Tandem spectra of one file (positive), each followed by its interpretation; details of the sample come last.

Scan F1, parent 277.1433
Intense (above 20% of base peak): 81.070 [C6H9+],145.065 [C10H9O+],195.117 [C15H15+],213.128 [C15H17O+],277.143 [precursor]
Moderate (5-20%): 67.055 [C5H7+],93.070 [C7H9+],95.086 [C7H11+],107.086 [C8H11+],117.070 [C9H9+],129.070 [C10H9+],135.117 [C10H15+],143.086 [C11H11+],149.060 [C9H9O2+],157.065 [C11H9O+],167.086 [C13H11+],185.133 [C14H17+],196.120,205.101 [C16H13+],214.131,223.112 [C16H15O+],231.138 [C15H19O2+]
The ion is C16H21O4+. (p = 0.95). Observed at 3.3 min.

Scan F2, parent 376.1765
Intense (above 20% of base peak): 105.034 [C7H5O+],121.028 [C7H5O2+],163.075 [C10H11O2+],179.070 [C10H11O3+]
Moderate (5-20%): 149.060 [C9H9O2+],164.079,180.074
Faint (below 5%): 106.037,122.032,277.216
Likely formula C20H22O6 ([M+NH4]+, ion C20H26NO6+). Likely class: Benzene and substituted derivatives. (p = 0.99). Observed at 3.7 min.

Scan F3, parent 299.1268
Intense (above 20% of base peak): 105.034 [C7H5O+],163.075 [C10H11O2+]
Moderate (5-20%): 57.070 [C4H9+],69.070 [C5H9+],81.070 [C6H9+],83.086 [C6H11+],91.054 [C7H7+],95.086 [C7H11+],97.101 [C7H13+],106.037,109.101 [C8H13+],164.079,281.210
Faint (below 5%): 67.055 [C5H7+],71.086 [C5H11+],93.070,107.086,121.101 [C9H13+],123.117,149.060,177.091 [C11H13O2+],263.200
Likely formula C18H18O4 ([M+H]+, ion C18H19O4+). (p = 0.97). Observed at 3.8 min.

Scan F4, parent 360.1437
Intense (above 20% of base peak): 105.034 [C7H5O+],149.060 [C9H9O2+],163.075 [C10H11O2+],179.070 [C10H11O3+]
Moderate (5-20%): 121.028 [C7H5O2+],133.028 [C8H5O2+],150.063,177.055 [C10H9O3+]
Faint (below 5%): 106.037,164.079,180.074,189.112
Likely formula C19H18O6 ([M+NH4]+, ion C19H22NO6+). Likely class: Benzene and substituted derivatives. (p = 0.99). Observed at 3.7 min.
Chance of each structure for C19H18O6 [M+NH4]+: 2-[2-(2-oxo-2-phenylacetyl)oxyethoxy]ethyl benzoate, O=C(OCCOCCOC(=O)c1ccccc1)C(=O)c1ccccc1, p=0.10; O=Cc1ccc(C(=O)OCCOCCOC(=O)c2ccccc2)cc1 (in silico), p=0.04; none of these, p=0.86

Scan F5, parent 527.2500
Intense (above 20% of base peak): 59.050 [C3H7O+],79.054 [C6H7+],91.054 [C7H7+],93.070 [C7H9+],95.049 [C6H7O+],99.044 [C5H7O2+],105.070 [C8H9+],107.086 [C8H11+],117.070 [C9H9+],125.096 [C8H13O+],129.070 [C10H9+],131.086 [C10H11+],141.070 [C11H9+],143.086 [C11H11+],157.101 [C12H13+],169.101 [C13H13+],185.133 [C14H17+],227.144 [C16H19O+],287.164 [C18H23O3+]
Moderate (5-20%): 119.086 [C9H11+],121.065 [C8H9O+],147.080 [C10H11O+]
The ion is C26H39O11+. (p = 0.98). Observed at 3.4 min.

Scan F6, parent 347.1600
Intense (above 20% of base peak): 235.034 [C6H13NaO6P+],291.096 [C10H21NaO6P+],347.160 [precursor]
Moderate (5-20%): 149.060 [C9H9O2+],155.068 [C6H12NaO3+],163.076 [C10H11O2+],292.100
Faint (below 5%): 57.071,67.055,69.070,81.070,93.070,95.086 [C7H11+],105.034 [C7H5O+],109.101,151.149,160.961 [C2H3NaO5P+],165.091 [C10H13O2+],178.972,217.024,236.038,307.093
Likely formula C14H29O6P ([M+Na]+, ion C14H29NaO6P+). (p = 0.95). Observed at 4.1 min.
Chance of each structure for C14H29O6P [M+Na]+: CCCCOC(=O)COP(=O)(OCCCC)OCCCC (in silico), p=0.17; none of these, p=0.83

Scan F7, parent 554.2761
Intense (above 20% of base peak): 107.049 [C7H7O+],125.096 [C8H13O+],133.065 [C9H9O+],137.060 [C8H9O2+],161.060 [C10H9O2+],223.076 [C15H11O2+],267.101 [C17H15O3+],317.153 [C22H21O2+],409.179 [C28H25O3+],427.191 [C28H27O4+],441.206 [C29H29O4+],442.209,501.229 [C31H33O6+]
Moderate (5-20%): 89.060,143.106 [C8H15O2+],147.081 [C10H11O+],187.113 [C13H15O+],235.075 [C16H11O2+],265.087 [C17H13O3+],279.137 [C19H19O2+],335.164 [C22H23O3+],459.218 [C29H31O5+]
Likely formula C31H36O8 ([M+NH4]+, ion C31H40NO8+). (p = 0.90). Observed at 3.5 min.

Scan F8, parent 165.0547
Intense (above 20% of base peak): 121.028 [C7H5O2+],165.055 [precursor]
Faint (below 5%): 105.034,106.037,122.032,124.087
The ion is C9H9O3+. (p = 1.00). Observed at 3.3 min.

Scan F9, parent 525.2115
Intense (above 20% of base peak): 89.060 [C4H9O2+],157.084 [C6H14NaO3+],261.110 [C13H18NaO4+],305.099 [C14H18NaO6+],525.212 [precursor]
Moderate (5-20%): 59.050 [C3H7O+],81.070 [C6H9+],95.086 [C7H11+],99.044 [C5H7O2+],105.034 [C7H5O+],107.086 [C8H11+],109.101 [C8H13+],121.101 [C9H13+],123.081 [C8H11O+],125.096 [C8H13O+],127.112 [C8H15O+],133.086 [C6H13O3+],149.060 [C9H9O2+],163.112 [C11H15O+],189.017 [C8H6NaO4+],403.172 [C20H28NaO7+],409.127 [C21H22NaO7+]
Likely formula C27H34O9 ([M+Na]+, ion C27H34NaO9+). (p = 0.91). Observed at 4.0 min.

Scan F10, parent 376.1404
Intense (above 20% of base peak): 141.091 [C8H13O2+],149.060 [C9H9O2+]
Moderate (5-20%): 81.070 [C6H9+],85.065 [C5H9O+],95.086 [C7H11+],97.065 [C6H9O+],105.034 [C7H5O+],107.086 [C8H11+],123.081 [C8H11O+],125.096 [C8H13O+],150.063,163.076 [C10H11O2+],193.050 [C10H9O4+],193.086 [C11H13O3+],277.216
Faint (below 5%): 93.070 [C7H9+],109.102 [C8H13+],121.101 [C9H13+],133.101 [C10H13+],149.024,149.096 [C10H13O+],155.107 [C9H15O2+]
Likely formula C19H18O7 ([M+NH4]+, ion C19H22NO7+). Likely class: Benzene and substituted derivatives. (p = 0.99). Observed at 3.3 min.

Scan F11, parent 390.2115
Intense (above 20% of base peak): 59.050 [C3H7O+],91.054 [C7H7+],93.070 [C7H9+],105.034 [C7H5O+],125.060 [C7H9O2+],135.044 [C8H7O2+],137.060 [C8H9O2+],149.023 [C8H5O3+],149.060 [C9H9O2+],155.070 [C8H11O3+],163.076 [C10H11O2+],173.081 [C8H13O4+],197.081 [C10H13O4+],215.092 [C10H15O5+]
Moderate (5-20%): 57.070 [C4H9+],71.086 [C5H11+],117.091 [C6H13O2+],167.034 [C8H7O4+],179.071 [C10H11O3+],207.065 [C11H11O4+],257.101 [C12H17O6+],313.163 [C16H25O6+]
Likely formula C18H28O8 ([M+NH4]+, ion C18H32NO8+). (p = 0.99). Observed at 3.8 min.

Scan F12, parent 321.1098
Intense (above 20% of base peak): 321.110 [precursor]
Moderate (5-20%): 89.023 [C3H5O3+],149.060 [C9H9O2+]
Faint (below 5%): 57.070 [C4H9+],69.070 [C5H9+],71.086 [C5H11+],81.070 [C6H9+],83.049 [C5H7O+],83.086 [C6H11+],93.070 [C7H9+],95.086 [C7H11+],99.080 [C6H11O+],105.033 [C7H5O+],107.085 [C8H11+],109.101 [C8H13+],127.075 [C7H11O2+],133.101 [C10H13+],139.075 [C8H11O2+],197.190,279.156,303.195,304.194
Likely formula C18H18O4 ([M+Na]+, ion C18H18NaO4+). Another ion of the same compound would help confirm this. (p = 0.91). Observed at 3.8 min.

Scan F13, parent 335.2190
Intense (above 20% of base peak): 89.023 [C3H5O3+],335.219 [precursor]
Moderate (5-20%): 143.070 [C7H11O3+],145.086 [C7H13O3+],301.201
Faint (below 5%): 55.055 [C4H7+],57.070 [C4H9+],69.070 [C5H9+],71.013 [C3H3O2+],81.070 [C6H9+],83.049 [C5H7O+],95.085 [C7H11+],113.060 [C6H9O2+],149.060 [C9H9O2+],169.122 [C10H17O2+],173.081 [C8H13O4+],179.068 [C8H12NaO3+],193.084 [C9H14NaO3+],199.132 [C11H19O3+],201.112 [C10H17O4+],247.153,317.209 [C18H30NaO3+]
Likely formula C18H32O4 ([M+Na]+, ion C18H32NaO4+). (p = 0.94). Observed at 3.8 min.

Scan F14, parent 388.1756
Intense (above 20% of base peak): 59.050 [C3H7O+],133.065 [C9H9O+],149.060 [C9H9O2+],161.060 [C10H9O2+]
Moderate (5-20%): 93.070 [C7H9+],105.034 [C7H5O+],111.080 [C7H11O+],150.063,162.063,205.086 [C12H13O3+],211.096 [C11H15O4+]
Faint (below 5%): 81.070,91.054 [C7H7+],95.049,95.085,105.070,109.101,125.096,163.075 [C10H11O2+],183.101,333.107,353.233
Likely formula C21H22O6 ([M+NH4]+, ion C21H26NO6+). (p = 0.97). Observed at 3.7 min.

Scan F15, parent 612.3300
Intense (above 20% of base peak): 81.070 [C6H9+],89.060,107.049 [C7H7O+],107.086 [C8H11+],123.044 [C7H7O2+],131.049 [C9H7O+],133.065 [C9H9O+],133.086,147.081 [C10H11O+],149.060 [C9H9O2+],187.112 [C13H15O+],211.075 [C14H11O2+],223.075 [C15H11O2+],262.135 [C19H18O+•],263.143 [C19H19O+],277.121 [C19H17O2+],279.137 [C19H19O2+],295.132,395.202 [C28H27O2+],409.218 [C29H29O2+],559.282 [C38H39O4+],560.287
Likely formula C38H42O6 ([M+NH4]+, ion C38H46NO6+). (p = 0.94). Observed at 4.0 min.

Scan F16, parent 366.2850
Intense (above 20% of base peak): 57.034 [C3H5O+],59.050 [C3H7O+],99.081 [C6H11O+],157.123 [C9H17O2+]
Moderate (5-20%): 71.086 [C5H11+],81.070 [C6H9+],93.070 [C7H9+],95.086 [C7H11+],97.065 [C6H9O+],99.044 [C5H7O2+],105.034 [C7H5O+],107.086 [C8H11+],109.065 [C7H9O+],115.076 [C6H11O2+],117.091 [C6H13O2+],123.080 [C8H11O+],125.096 [C8H13O+],149.060 [C9H9O2+],163.075 [C10H11O2+],180.990,223.097,349.261
Likely formula C18H36O6 ([M+NH4]+, ion C18H40NO6+). (p = 0.97). Observed at 3.3 min.
Chance of each structure for C18H36O6 [M+NH4]+: C=CCOCC(C)OCC(C)OCC(C)OCC(C)OCC(C)O, p=0.06; C=CCOC(C)COC(C)COC(C)COC(C)COC(C)CO, p=0.05; none of these, p=0.89

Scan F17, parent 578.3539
Intense (above 20% of base peak): 55.055 [C4H7+],59.050 [C3H7O+],83.086 [C6H11+],97.101 [C7H13+],111.080 [C7H11O+],125.096 [C8H13O+],157.086 [C8H13O3+],171.102 [C9H15O3+],175.097 [C8H15O4+],189.112 [C9H17O4+],201.044,201.127 [C14H17O+],213.112 [C11H17O4+],219.054,227.128 [C12H19O4+],245.139 [C12H21O5+],261.149 [C16H21O3+],303.111 [C16H17NO5+•],355.212 [C19H31O6+],373.222 [C19H33O7+],387.238 [C20H35O7+],401.219 [C20H33O8+]
The ion is C28H52NO11+. (p = 0.97). Observed at 3.5 min.

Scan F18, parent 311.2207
Intense (above 20% of base peak): 57.070 [C4H9+],67.055 [C5H7+],69.070 [C5H9+],71.086 [C5H11+],79.054 [C6H7+],81.070 [C6H9+],83.086 [C6H11+],93.070 [C7H9+],95.086 [C7H11+],107.086 [C8H11+],109.065 [C7H9O+],109.101 [C8H13+],111.044,121.101 [C9H13+],133.101 [C10H13+],153.128,181.049,229.195 [C17H25+],247.206 [C17H27O+],275.200 [C18H27O2+],293.211 [C18H29O3+],294.214
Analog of Acaranoic acid (CCCCCCCCCCC1CC(C(=O)O)C(C)C(=O)O1); mass difference +12.0000, +C. That gives C18H30O4 ([M+H]+). The link is tentative. Observed at 4.0 min.

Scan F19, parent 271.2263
Intense (above 20% of base peak): 59.050 [C3H7O+],93.070 [C7H9+]
Moderate (5-20%): 55.055 [C4H7+],67.055 [C5H7+],69.070 [C5H9+],81.070 [C6H9+],83.086 [C6H11+],91.054 [C7H7+],95.086 [C7H11+],97.101 [C7H13+],107.086 [C8H11+],109.101 [C8H13+],111.081 [C7H11O+],111.117 [C8H15+],119.086 [C9H11+],121.101 [C9H13+],133.101 [C10H13+],135.117 [C10H15+],147.117 [C11H15+],161.133,217.195 [C16H25+],235.206 [C16H27O+]
Likely formula C16H30O3 ([M+H]+, ion C16H31O3+). (p = 0.85). Observed at 3.2 min.

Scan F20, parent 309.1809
Intense (above 20% of base peak): 140.995 [C2H6O5P+],197.057 [C6H14O5P+]
Moderate (5-20%): 122.984 [C2H4O4P+]
Faint (below 5%): 57.070,71.086,99.080,107.086,141.998,163.073,192.138,253.120,291.194
Likely formula C14H29O5P ([M+H]+, ion C14H30O5P+). Likely class: Organic phosphonic acids and derivatives. (p = 0.94). Observed at 4.0 min.

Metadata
Organism: Homo sapiens
Acquired on: Q Exactive
Study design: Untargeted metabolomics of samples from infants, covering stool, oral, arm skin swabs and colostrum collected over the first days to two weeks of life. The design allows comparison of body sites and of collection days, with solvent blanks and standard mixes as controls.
Extract: ethanol-water (9:1)
Material: oral cavity swab
Method: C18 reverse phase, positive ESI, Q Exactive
Time: day 0
Keywords: SEED, untargeted metabolomics, fecal
